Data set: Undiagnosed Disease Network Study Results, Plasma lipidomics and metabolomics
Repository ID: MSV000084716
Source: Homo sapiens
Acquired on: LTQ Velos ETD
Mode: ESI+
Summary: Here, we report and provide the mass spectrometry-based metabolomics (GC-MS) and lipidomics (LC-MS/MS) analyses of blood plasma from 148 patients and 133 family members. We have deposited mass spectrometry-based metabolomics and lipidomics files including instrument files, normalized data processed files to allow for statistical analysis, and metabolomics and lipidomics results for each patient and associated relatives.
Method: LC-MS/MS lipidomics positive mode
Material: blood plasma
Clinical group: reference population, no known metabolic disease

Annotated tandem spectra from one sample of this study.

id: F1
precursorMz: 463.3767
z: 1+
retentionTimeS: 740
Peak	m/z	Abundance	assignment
1	139.0752	100	C8H11O2+
2	417.3717	79	C28H49O2+ (CH2O2 lost)
3	445.3666	69	C29H49O3+ (H2O lost)
4	127.0751	64	C7H11O2+
5	347.3302	42	C24H43O+
6	319.2990	33	C22H39O+
7	463.3775	31	precursor
8	177.0906	19	C11H13O2+
9	373.3095	13	C25H41O2+ (C4H10O2 lost)
10	301.2880	13	C22H37+
Assignment: The ion is C29H51O4+.

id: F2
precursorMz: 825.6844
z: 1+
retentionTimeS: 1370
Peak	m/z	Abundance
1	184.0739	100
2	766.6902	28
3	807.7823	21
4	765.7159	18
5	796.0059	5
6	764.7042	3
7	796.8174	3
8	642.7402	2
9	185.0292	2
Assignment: The ion is best explained as C48H94N2O6P+.

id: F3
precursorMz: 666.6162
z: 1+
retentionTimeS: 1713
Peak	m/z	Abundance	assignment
1	311.2937	100	C20H39O2+
2	369.3502	16	C27H45+
3	503.2632	8
4	575.0455	6
5	142.1431	6
6	308.2691	6
7	161.1301	6
8	464.2565	6
9	538.9099	6
10	415.2955	6
Assignment: Lipid CE 18:2 (C45H76O2, [M+NH4]+); chains and positions are not fixed.

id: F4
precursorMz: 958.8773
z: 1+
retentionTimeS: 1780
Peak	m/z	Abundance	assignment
1	601.5616	100
2	659.7438	78
3	661.6110	72	C43H81O4+
4	941.9135	52
5	923.9049	7
6	603.5374	4
7	685.6364	3
8	629.6032	3
9	657.7613	3
10	631.6480	2
Assignment: The ion is C61H116NO6+. Likely class: Glycerolipids.

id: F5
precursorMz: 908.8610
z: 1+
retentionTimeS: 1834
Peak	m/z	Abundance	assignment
1	607.5993	100	C40H79O3+
2	635.6318	60	C42H83O3+
3	551.5250	26
4	579.5637	15
5	663.6669	11
6	523.5174	8
7	649.6399	3
8	608.2701	2
Assignment: The ion is C57H114NO6+. Likely class: Glycerolipids.
